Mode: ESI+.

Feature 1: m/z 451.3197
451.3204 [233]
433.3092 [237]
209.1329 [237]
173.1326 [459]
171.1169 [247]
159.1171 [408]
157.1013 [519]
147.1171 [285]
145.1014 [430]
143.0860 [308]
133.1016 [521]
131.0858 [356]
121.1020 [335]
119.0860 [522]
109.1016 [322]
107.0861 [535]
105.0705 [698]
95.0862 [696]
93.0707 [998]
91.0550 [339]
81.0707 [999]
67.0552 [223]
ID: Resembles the [M+H]+ spectrum of a known compound (CC1(C(=O)O)CCC2(C)CCC3(C)C(=C2C1)CC(=O)C1C2(C)CCC(=O)C(C)(C)C2CCC13C, m/z 469.3312); the precursor differs by -H2O. That gives C30H43O3+. The link is tentative. Retention 5.8 min.
Assigned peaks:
- 67.0552 C5H7+
- 81.0707 C6H9+
- 91.0550 C7H7+
- 93.0707 C7H9+
- 95.0862 C7H11+
- 105.0705 C8H9+
- 107.0861 C8H11+
- 109.1016 C8H13+
- 119.0860 C9H11+
- 121.1020 C9H13+
- 131.0858 C10H11+
- 133.1016 C10H13+
- 143.0860 C11H11+
- 145.1014 C11H13+
- 147.1171 C11H15+
- 157.1013 C12H13+
- 159.1171 C12H15+
- 171.1169 C13H15+
- 173.1326 C13H17+
- 433.3092 C30H41O2+ (loss of H2O)
- 451.3204 C30H43O3+ (precursor)

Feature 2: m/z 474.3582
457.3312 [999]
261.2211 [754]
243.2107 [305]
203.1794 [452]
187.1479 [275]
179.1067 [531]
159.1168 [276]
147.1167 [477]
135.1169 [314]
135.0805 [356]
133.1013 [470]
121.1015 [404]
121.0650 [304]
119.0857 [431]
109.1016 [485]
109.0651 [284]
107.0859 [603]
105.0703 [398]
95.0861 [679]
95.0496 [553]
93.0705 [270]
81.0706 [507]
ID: The ion is C29H48NO4+. (p = 0.99). Retention 5.7 min.
Assigned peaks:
- 81.0706 C6H9+
- 93.0705 C7H9+
- 95.0496 C6H7O+
- 95.0861 C7H11+
- 105.0703 C8H9+
- 107.0859 C8H11+
- 109.0651 C7H9O+
- 109.1016 C8H13+
- 119.0857 C9H11+
- 121.0650 C8H9O+
- 121.1015 C9H13+
- 133.1013 C10H13+
- 135.0805 C9H11O+
- 135.1169 C10H15+
- 147.1167 C11H15+
- 159.1168 C12H15+
- 179.1067 C11H15O2+
- 187.1479 C14H19+
- 203.1794 C15H23+
- 243.2107 C18H27+
- 261.2211 C18H29O+
- 457.3312 C29H45O4+ (loss of NH3)

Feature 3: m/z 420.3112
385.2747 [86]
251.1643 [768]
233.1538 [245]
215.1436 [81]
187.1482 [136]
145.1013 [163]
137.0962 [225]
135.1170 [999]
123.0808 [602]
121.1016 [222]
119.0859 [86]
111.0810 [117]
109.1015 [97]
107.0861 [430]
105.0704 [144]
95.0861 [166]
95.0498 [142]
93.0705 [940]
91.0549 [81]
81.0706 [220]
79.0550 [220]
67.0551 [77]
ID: The ion is C25H42NO4+. Class: Prenol lipids. (p = 1.00). Retention 5.2 min.
Assigned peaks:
- 67.0551 C5H7+
- 79.0550 C6H7+
- 81.0706 C6H9+
- 91.0549 C7H7+
- 93.0705 C7H9+
- 95.0498 C6H7O+
- 95.0861 C7H11+
- 105.0704 C8H9+
- 107.0861 C8H11+
- 109.1015 C8H13+
- 111.0810 C7H11O+
- 119.0859 C9H11+
- 121.1016 C9H13+
- 123.0808 C8H11O+
- 135.1170 C10H15+
- 137.0962 C9H13O+
- 145.1013 C11H13+
- 187.1482 C14H19+
- 215.1436 C15H19O+
- 233.1538 C15H21O2+
- 251.1643 C15H23O3+
- 385.2747 C25H37O3+ (loss of H2O + NH3)

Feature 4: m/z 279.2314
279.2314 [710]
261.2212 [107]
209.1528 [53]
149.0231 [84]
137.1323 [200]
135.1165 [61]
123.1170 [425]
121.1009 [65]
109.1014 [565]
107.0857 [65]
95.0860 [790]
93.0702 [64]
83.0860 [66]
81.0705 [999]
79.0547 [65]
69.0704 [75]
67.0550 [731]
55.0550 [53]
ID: The ion is C18H31O2+. Class: Fatty Acyls. (p = 1.00). Retention 5.6 min.
Assigned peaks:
- 55.0550 C4H7+
- 67.0550 C5H7+
- 69.0704 C5H9+
- 79.0547 C6H7+
- 81.0705 C6H9+
- 83.0860 C6H11+
- 93.0702 C7H9+
- 95.0860 C7H11+
- 107.0857 C8H11+
- 109.1014 C8H13+
- 121.1009 C9H13+
- 123.1170 C9H15+
- 135.1165 C10H15+
- 137.1323 C10H17+
- 209.1528 C13H21O2+ (loss of C5H10)
- 261.2212 C18H29O+ (loss of H2O)
- 279.2314 C18H31O2+ (precursor)

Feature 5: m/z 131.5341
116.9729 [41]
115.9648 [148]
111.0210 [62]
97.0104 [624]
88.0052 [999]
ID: Not annotated. Retention 6.3 min.

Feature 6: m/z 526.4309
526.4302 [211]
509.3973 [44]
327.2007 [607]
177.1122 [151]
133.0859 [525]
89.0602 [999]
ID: Ion C27H60NO8+, likely [M+NH4]+ of C27H56O8; structure open. Class: Organooxygen compounds. (p = 0.98). Retention 5.6 min.
Assigned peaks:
- 327.2007 C14H31O8+
- 526.4302 C27H60NO8+ (precursor)
Candidates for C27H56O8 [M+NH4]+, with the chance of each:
- CCCCCCCCCCCCCOCCOCCOCCOCCOCCOCCOCCO: 19%
- CCCCCCCCCCCC(C)OCCOCCOCCOCCOCCOCCOCCO (in silico): 10%
- something else: 71%

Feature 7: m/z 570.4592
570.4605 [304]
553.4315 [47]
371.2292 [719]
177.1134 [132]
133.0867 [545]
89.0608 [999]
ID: Ion C29H64NO9+, likely [M+NH4]+ of C29H60O9; structure open. Class: Organooxygen compounds. (p = 0.95). Retention 5.6 min.
Assigned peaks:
- 89.0608 C4H9O2+
- 133.0867 C6H13O3+
- 177.1134 C8H17O4+
- 371.2292 C16H35O9+
- 553.4315 C29H61O9+ (loss of NH3)
- 570.4605 C29H64NO9+ (precursor)
Candidates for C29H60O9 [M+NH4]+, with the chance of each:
- CCCCCCCCCCCC(C)OCCOCCOCCOCCOCCOCCOCCOCCO: 26%
- CCCCCCCCCCCCCOCCOCCOCCOCCOCCOCCOCCOCCO: 14%
- CCCCCCCCCCC(CC)OCCOCCOCCOCCOCCOCCOCCOCCO (in silico): 4%
- CCCCCCC(CCCCCC)OCCOCCOCCOCCOCCOCCOCCOCCO (in silico): 3%
- something else: 53%

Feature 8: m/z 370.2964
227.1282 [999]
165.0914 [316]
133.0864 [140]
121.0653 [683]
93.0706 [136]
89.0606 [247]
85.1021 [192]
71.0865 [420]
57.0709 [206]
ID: Ion C21H40NO4+, likely [M+NH4]+ of C21H36O4; structure open. Class: Phenol ethers. (p = 0.96). Retention 5.2 min.
Assigned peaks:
- 57.0709 C4H9+
- 71.0865 C5H11+
- 85.1021 C6H13+
- 93.0706 C7H9+
- 121.0653 C8H9O+
- 165.0914 C10H13O2+
- 227.1282 C12H19O4+
Candidates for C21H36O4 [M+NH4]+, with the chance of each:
- CCCCCCC(C)(C)c1ccc(OCCOCCOCCO)cc1: 29%
- something else: 71%

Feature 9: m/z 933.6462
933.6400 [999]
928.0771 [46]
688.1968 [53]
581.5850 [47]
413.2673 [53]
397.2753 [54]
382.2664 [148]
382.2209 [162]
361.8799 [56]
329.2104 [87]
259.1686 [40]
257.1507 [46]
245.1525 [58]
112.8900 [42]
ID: Unknown. Retention 6.3 min.

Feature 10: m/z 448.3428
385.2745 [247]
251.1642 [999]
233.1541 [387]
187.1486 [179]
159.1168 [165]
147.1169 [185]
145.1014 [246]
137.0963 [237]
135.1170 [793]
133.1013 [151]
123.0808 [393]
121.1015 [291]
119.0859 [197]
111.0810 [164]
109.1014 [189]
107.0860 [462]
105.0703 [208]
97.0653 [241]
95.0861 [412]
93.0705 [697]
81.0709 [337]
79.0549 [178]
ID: The ion is C27H46NO4+. (p = 0.97). Retention 5.2 min.
Assigned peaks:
- 79.0549 C6H7+
- 81.0709 C6H9+
- 93.0705 C7H9+
- 95.0861 C7H11+
- 97.0653 C6H9O+
- 105.0703 C8H9+
- 107.0860 C8H11+
- 109.1014 C8H13+
- 111.0810 C7H11O+
- 119.0859 C9H11+
- 121.1015 C9H13+
- 123.0808 C8H11O+
- 133.1013 C10H13+
- 135.1170 C10H15+
- 137.0963 C9H13O+
- 145.1014 C11H13+
- 147.1169 C11H15+
- 159.1168 C12H15+
- 187.1486 C14H19+
- 233.1541 C15H21O2+
- 251.1642 C15H23O3+
- 385.2745 C25H37O3+ (loss of C2H9NO)

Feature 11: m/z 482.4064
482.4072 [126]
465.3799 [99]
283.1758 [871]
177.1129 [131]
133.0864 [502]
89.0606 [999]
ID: Ion C25H56NO7+, likely [M+NH4]+ of C25H52O7; structure open. Class: Organooxygen compounds. (p = 0.92). Retention 5.6 min.
Assigned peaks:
- 283.1758 C12H27O7+
- 465.3799 C25H53O7+ (loss of NH3)
- 482.4072 C25H56NO7+ (precursor)
Candidates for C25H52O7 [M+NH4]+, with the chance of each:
- CCCCCCCCCCCCCOCCOCCOCCOCCOCCOCCO: 28%
- CCCCCCCCCCCC(C)OCCOCCOCCOCCOCCOCCO (in silico): 6%
- something else: 66%

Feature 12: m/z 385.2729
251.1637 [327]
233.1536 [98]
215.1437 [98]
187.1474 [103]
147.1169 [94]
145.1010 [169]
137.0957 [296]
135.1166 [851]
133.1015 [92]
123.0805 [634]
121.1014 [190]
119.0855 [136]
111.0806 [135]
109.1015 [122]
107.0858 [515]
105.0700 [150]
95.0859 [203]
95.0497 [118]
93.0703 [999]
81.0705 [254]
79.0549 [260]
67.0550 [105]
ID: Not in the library, but it fragments like 7-ethenyl-1,4a,7-trimethyl-6-oxo-2,3,4,8,8a,9,10,10a-octahydrophenanthrene-1-carboxylic acid (C=CC1(C)CC2CCC3C(C)(C(=O)O)CCCC3(C)C2=CC1=O) offset by +68.0626 = +C5H8. That gives C25H36O3 ([M+H]+). Treat the relationship as a lead only. May be an in-source fragment of scan 10. Retention 5.3 min.
Assigned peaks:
- 67.0550 C5H7+
- 79.0549 C6H7+
- 81.0705 C6H9+
- 93.0703 C7H9+
- 95.0497 C6H7O+
- 95.0859 C7H11+
- 105.0700 C8H9+
- 107.0858 C8H11+
- 109.1015 C8H13+
- 119.0855 C9H11+
- 121.1014 C9H13+
- 123.0805 C8H11O+
- 133.1015 C10H13+
- 135.1166 C10H15+
- 137.0957 C9H13O+
- 145.1010 C11H13+
- 147.1169 C11H15+
- 187.1474 C14H19+
- 215.1437 C15H19O+

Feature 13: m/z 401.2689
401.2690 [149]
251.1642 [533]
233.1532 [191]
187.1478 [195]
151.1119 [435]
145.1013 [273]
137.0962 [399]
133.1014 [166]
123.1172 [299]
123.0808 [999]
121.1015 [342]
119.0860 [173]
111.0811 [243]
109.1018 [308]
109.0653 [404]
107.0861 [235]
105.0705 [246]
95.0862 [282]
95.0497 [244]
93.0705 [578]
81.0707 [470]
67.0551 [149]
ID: The ion is C25H37O4+. (p = 1.00). Retention 5.3 min.
Assigned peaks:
- 67.0551 C5H7+
- 81.0707 C6H9+
- 93.0705 C7H9+
- 95.0497 C6H7O+
- 95.0862 C7H11+
- 105.0705 C8H9+
- 107.0861 C8H11+
- 109.0653 C7H9O+
- 109.1018 C8H13+
- 111.0811 C7H11O+
- 119.0860 C9H11+
- 121.1015 C9H13+
- 123.0808 C8H11O+
- 123.1172 C9H15+
- 133.1014 C10H13+
- 137.0962 C9H13O+
- 145.1013 C11H13+
- 151.1119 C10H15O+
- 187.1478 C14H19+
- 233.1532 C15H21O2+
- 251.1642 C15H23O3+
- 401.2690 C25H37O4+ (precursor)

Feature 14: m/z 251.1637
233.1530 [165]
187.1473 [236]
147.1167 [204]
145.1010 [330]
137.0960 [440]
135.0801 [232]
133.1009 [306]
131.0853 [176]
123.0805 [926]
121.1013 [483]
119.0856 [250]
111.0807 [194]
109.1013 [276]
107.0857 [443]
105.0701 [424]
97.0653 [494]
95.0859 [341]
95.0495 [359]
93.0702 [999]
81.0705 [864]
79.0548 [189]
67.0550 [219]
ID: The ion is C15H23O3+. (p = 1.00) Possibly an in-source product of scan 10. Retention 5.2 min.
Assigned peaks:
- 67.0550 C5H7+
- 79.0548 C6H7+
- 81.0705 C6H9+
- 93.0702 C7H9+
- 95.0495 C6H7O+
- 95.0859 C7H11+
- 97.0653 C6H9O+
- 105.0701 C8H9+
- 107.0857 C8H11+
- 109.1013 C8H13+
- 111.0807 C7H11O+
- 119.0856 C9H11+
- 121.1013 C9H13+
- 123.0805 C8H11O+
- 131.0853 C10H11+
- 133.1009 C10H13+
- 135.0801 C9H11O+
- 137.0960 C9H13O+
- 145.1010 C11H13+
- 147.1167 C11H15+
- 187.1473 C14H19+ (loss of CH2O2 + H2O)
- 233.1530 C15H21O2+ (loss of H2O)

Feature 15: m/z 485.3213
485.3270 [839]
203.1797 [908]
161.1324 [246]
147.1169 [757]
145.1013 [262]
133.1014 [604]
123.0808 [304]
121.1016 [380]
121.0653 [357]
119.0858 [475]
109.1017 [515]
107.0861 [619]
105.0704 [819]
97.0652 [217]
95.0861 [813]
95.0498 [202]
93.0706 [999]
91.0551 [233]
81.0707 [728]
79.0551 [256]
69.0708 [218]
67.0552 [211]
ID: The ion is C30H45O5+. (p = 1.00). Retention 5.4 min.
Assigned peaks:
- 67.0552 C5H7+
- 69.0708 C5H9+
- 79.0551 C6H7+
- 81.0707 C6H9+
- 91.0551 C7H7+
- 93.0706 C7H9+
- 95.0498 C6H7O+
- 95.0861 C7H11+
- 97.0652 C6H9O+
- 105.0704 C8H9+
- 107.0861 C8H11+
- 109.1017 C8H13+
- 119.0858 C9H11+
- 121.0653 C8H9O+
- 121.1016 C9H13+
- 123.0808 C8H11O+
- 133.1014 C10H13+
- 145.1013 C11H13+
- 147.1169 C11H15+
- 161.1324 C12H17+
- 203.1797 C15H23+
- 485.3270 C30H45O5+ (precursor)

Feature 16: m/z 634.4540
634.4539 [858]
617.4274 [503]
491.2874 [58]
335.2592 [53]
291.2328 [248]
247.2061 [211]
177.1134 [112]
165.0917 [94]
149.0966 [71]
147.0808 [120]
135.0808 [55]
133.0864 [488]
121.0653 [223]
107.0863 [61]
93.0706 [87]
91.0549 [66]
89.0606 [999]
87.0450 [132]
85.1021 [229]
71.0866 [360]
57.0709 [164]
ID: Nonoxynol-9, C33H60O10, [M+NH4]+, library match (level 2). SMILES CCCCCCCCCc1ccc(OCCOCCOCCOCCOCCOCCOCCOCCOCCO)cc1. Belongs to Benzenoids > Phenol ethers. Retention 5.2 min.
Assigned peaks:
- 57.0709 C4H9+
- 71.0866 C5H11+
- 85.1021 C6H13+
- 87.0450 C4H7O2+
- 89.0606 C4H9O2+
- 91.0549 C7H7+ benzyl/tropylium
- 93.0706 C7H9+
- 121.0653 C8H9O+
- 133.0864 C6H13O3+
- 135.0808 C9H11O+
- 147.0808 C10H11O+
- 149.0966 C10H13O+
- 165.0917 C10H13O2+
- 177.1134 C8H17O4+
- 247.2061 C17H27O+
- 291.2328 C19H31O2+
- 335.2592 C21H35O3+
- 491.2874 C24H43O10+
- 617.4274 C33H61O10+ (loss of NH3)
- 634.4539 C33H64NO10+ (precursor)

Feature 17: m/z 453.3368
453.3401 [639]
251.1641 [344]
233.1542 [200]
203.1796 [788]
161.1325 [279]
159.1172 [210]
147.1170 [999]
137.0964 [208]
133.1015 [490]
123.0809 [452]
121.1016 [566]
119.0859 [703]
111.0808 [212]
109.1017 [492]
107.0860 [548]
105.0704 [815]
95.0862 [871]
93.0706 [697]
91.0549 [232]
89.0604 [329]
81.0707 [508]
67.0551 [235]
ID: The ion is C30H45O3+. (p = 1.00). Retention 6.1 min.
Assigned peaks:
- 67.0551 C5H7+
- 81.0707 C6H9+
- 91.0549 C7H7+
- 93.0706 C7H9+
- 95.0862 C7H11+
- 105.0704 C8H9+
- 107.0860 C8H11+
- 109.1017 C8H13+
- 111.0808 C7H11O+
- 119.0859 C9H11+
- 121.1016 C9H13+
- 123.0809 C8H11O+
- 133.1015 C10H13+
- 137.0964 C9H13O+
- 147.1170 C11H15+
- 159.1172 C12H15+
- 161.1325 C12H17+
- 203.1796 C15H23+
- 233.1542 C15H21O2+
- 251.1641 C15H23O3+
- 453.3401 C30H45O3+ (precursor)

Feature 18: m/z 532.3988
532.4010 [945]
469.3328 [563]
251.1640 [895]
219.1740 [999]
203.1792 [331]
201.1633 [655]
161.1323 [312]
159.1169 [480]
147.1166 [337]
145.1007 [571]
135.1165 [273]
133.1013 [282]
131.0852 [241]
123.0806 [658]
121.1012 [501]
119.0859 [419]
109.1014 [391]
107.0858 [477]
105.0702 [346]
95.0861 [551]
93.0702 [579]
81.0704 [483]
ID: Ion C32H54NO5+, likely [M+NH4]+ of C32H50O5; structure open. (p = 0.91). Retention 5.6 min.
Assigned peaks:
- 81.0704 C6H9+
- 93.0702 C7H9+
- 95.0861 C7H11+
- 105.0702 C8H9+
- 107.0858 C8H11+
- 109.1014 C8H13+
- 119.0859 C9H11+
- 121.1012 C9H13+
- 123.0806 C8H11O+
- 131.0852 C10H11+
- 133.1013 C10H13+
- 135.1165 C10H15+
- 145.1007 C11H13+
- 147.1166 C11H15+
- 159.1169 C12H15+
- 161.1323 C12H17+
- 201.1633 C15H21+
- 203.1792 C15H23+
- 219.1740 C15H23O+
- 251.1640 C15H23O3+
- 469.3328 C30H45O4+ (loss of C2H9NO)
- 532.4010 C32H54NO5+ (precursor)

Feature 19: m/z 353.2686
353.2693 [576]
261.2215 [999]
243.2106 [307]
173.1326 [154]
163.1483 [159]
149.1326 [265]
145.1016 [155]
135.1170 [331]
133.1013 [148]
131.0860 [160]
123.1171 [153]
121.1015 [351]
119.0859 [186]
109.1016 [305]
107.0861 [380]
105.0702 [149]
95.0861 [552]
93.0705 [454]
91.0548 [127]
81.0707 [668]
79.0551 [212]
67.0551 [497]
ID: Lipid MG 18:3 (C21H36O4, [M+H]+); chains and positions are not fixed. (p = 0.93). Retention 5.2 min.
Assigned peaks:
- 67.0551 C5H7+
- 79.0551 C6H7+
- 81.0707 C6H9+
- 91.0548 C7H7+
- 93.0705 C7H9+
- 95.0861 C7H11+
- 105.0702 C8H9+
- 107.0861 C8H11+
- 109.1016 C8H13+
- 119.0859 C9H11+
- 121.1015 C9H13+
- 123.1171 C9H15+
- 131.0860 C10H11+
- 133.1013 C10H13+
- 135.1170 C10H15+
- 145.1016 C11H13+
- 149.1326 C11H17+
- 163.1483 C12H19+
- 173.1326 C13H17+
- 243.2106 C18H27+
- 261.2215 C18H29O+ (loss of C3H8O3)
- 353.2693 C21H37O4+ (precursor)

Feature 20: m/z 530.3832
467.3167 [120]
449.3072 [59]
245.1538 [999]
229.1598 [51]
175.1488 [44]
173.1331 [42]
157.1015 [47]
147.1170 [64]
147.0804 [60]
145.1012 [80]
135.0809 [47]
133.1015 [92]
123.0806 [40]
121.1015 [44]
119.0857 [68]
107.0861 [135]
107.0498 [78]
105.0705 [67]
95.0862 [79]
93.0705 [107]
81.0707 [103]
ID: The ion is C32H52NO5+. (p = 0.98). Retention 5.2 min.
Assigned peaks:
- 81.0707 C6H9+
- 93.0705 C7H9+
- 95.0862 C7H11+
- 105.0705 C8H9+
- 107.0498 C7H7O+
- 107.0861 C8H11+
- 119.0857 C9H11+
- 121.1015 C9H13+
- 123.0806 C8H11O+
- 133.1015 C10H13+
- 135.0809 C9H11O+
- 145.1012 C11H13+
- 147.0804 C10H11O+
- 147.1170 C11H15+
- 157.1015 C12H13+
- 173.1331 C13H17+
- 175.1488 C13H19+
- 229.1598 C16H21O+
- 245.1538 C16H21O2+
- 449.3072 C30H41O3+ (loss of C2H11NO2)
- 467.3167 C30H43O4+ (loss of C2H9NO)

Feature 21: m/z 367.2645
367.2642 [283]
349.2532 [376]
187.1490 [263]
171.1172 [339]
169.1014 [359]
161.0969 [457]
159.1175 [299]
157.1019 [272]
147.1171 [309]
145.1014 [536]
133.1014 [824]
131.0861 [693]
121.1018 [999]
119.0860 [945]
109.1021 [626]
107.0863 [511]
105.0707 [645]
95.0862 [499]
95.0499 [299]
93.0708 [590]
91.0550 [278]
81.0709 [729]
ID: The ion is C25H35O2+. Class: Prenol lipids. (p = 0.99). Retention 5.1 min.
Assigned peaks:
- 81.0709 C6H9+
- 91.0550 C7H7+
- 93.0708 C7H9+
- 95.0499 C6H7O+
- 95.0862 C7H11+
- 105.0707 C8H9+
- 107.0863 C8H11+
- 109.1021 C8H13+
- 119.0860 C9H11+
- 121.1018 C9H13+
- 131.0861 C10H11+
- 133.1014 C10H13+
- 145.1014 C11H13+
- 147.1171 C11H15+
- 157.1019 C12H13+
- 159.1175 C12H15+
- 161.0969 C11H13O+
- 169.1014 C13H13+
- 171.1172 C13H15+
- 187.1490 C14H19+
- 349.2532 C25H33O+ (loss of H2O)
- 367.2642 C25H35O2+ (precursor)
Candidates, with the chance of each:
- CC(C=O)=CC=CC=C(C)C=CC=C(C)C=CC1C(C)=CC(O)CC1(C)C as [M+H]+: 19%
- CC(C=O)=CC=CC=C(C)C=CC=C(C)C=CC1(O)C(C)(C)CCCC1(C)O as [M+H-H2O]+: 8%
- something else: 73%

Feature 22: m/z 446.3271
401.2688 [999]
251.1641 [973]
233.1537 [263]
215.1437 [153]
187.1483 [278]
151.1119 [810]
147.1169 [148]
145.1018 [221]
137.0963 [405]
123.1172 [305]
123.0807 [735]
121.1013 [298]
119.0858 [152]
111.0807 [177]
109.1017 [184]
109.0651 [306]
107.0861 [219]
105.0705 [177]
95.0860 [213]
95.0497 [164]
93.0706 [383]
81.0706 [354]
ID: The ion is C27H44NO4+. (p = 0.99). Retention 5.3 min.
Assigned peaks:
- 81.0706 C6H9+
- 93.0706 C7H9+
- 95.0497 C6H7O+
- 95.0860 C7H11+
- 105.0705 C8H9+
- 107.0861 C8H11+
- 109.0651 C7H9O+
- 109.1017 C8H13+
- 111.0807 C7H11O+
- 119.0858 C9H11+
- 121.1013 C9H13+
- 123.0807 C8H11O+
- 123.1172 C9H15+
- 137.0963 C9H13O+
- 145.1018 C11H13+
- 147.1169 C11H15+
- 151.1119 C10H15O+
- 187.1483 C14H19+
- 215.1437 C15H19O+
- 233.1537 C15H21O2+
- 251.1641 C15H23O3+
- 401.2688 C25H37O4+ (loss of C2H7N)

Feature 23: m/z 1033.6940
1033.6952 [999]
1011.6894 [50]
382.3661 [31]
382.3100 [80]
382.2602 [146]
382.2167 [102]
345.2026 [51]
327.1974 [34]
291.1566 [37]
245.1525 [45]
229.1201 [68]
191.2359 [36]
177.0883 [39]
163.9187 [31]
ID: Unknown. Retention 6.0 min.

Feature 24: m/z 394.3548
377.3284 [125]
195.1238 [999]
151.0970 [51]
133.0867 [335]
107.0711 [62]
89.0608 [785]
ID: Ion C21H48NO5+, likely [M+NH4]+ of C21H44O5; structure open. Class: Organooxygen compounds. (p = 0.98). Retention 5.7 min.
Assigned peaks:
- 107.0711 C4H11O3+
- 151.0970 C6H15O4+
- 195.1238 C8H19O5+
- 377.3284 C21H45O5+ (loss of NH3)
Candidates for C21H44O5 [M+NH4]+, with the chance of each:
- 2-[2-[2-(2-tridecoxyethoxy)ethoxy]ethoxy]ethanol, CCCCCCCCCCCCCOCCOCCOCCOCCO: 9%
- 2-[2-[2-(2-tridecan-7-yloxyethoxy)ethoxy]ethoxy]ethanol, CCCCCCC(CCCCCC)OCCOCCOCCOCCO: 6%
- CCCCCCCCCCCC(C)OCCOCCOCCOCCO (in silico): 4%
- something else: 81%

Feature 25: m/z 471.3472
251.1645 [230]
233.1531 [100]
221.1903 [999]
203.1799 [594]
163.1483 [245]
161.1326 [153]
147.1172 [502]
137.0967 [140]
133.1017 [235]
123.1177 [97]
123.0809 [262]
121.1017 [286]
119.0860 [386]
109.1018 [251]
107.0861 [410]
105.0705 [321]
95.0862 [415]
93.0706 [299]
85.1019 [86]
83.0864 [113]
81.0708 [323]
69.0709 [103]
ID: Ion C30H47O4+, likely [M+H]+ of C30H46O4; structure open. Class: Prenol lipids. (p = 0.84). Retention 6.2 min.
Assigned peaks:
- 69.0709 C5H9+
- 81.0708 C6H9+
- 83.0864 C6H11+
- 85.1019 C6H13+
- 93.0706 C7H9+
- 95.0862 C7H11+
- 105.0705 C8H9+
- 107.0861 C8H11+
- 109.1018 C8H13+
- 119.0860 C9H11+
- 121.1017 C9H13+
- 123.0809 C8H11O+
- 123.1177 C9H15+
- 133.1017 C10H13+
- 137.0967 C9H13O+
- 147.1172 C11H15+
- 161.1326 C12H17+
- 163.1483 C12H19+
- 203.1799 C15H23+
- 221.1903 C15H25O+
- 233.1531 C15H21O2+
- 251.1645 C15H23O3+

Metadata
Organism or sample type: Globba schomburgkii
MS platform: Q Exactive
Study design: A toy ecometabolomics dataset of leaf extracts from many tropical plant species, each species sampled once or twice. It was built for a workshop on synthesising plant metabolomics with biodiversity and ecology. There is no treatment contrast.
Sample: extract: ethyl acetate (100%); method: Q Exactive, reverse phase C18, ESI positive; material: leaves
Data set: sdiv ecometabolomics toydataset
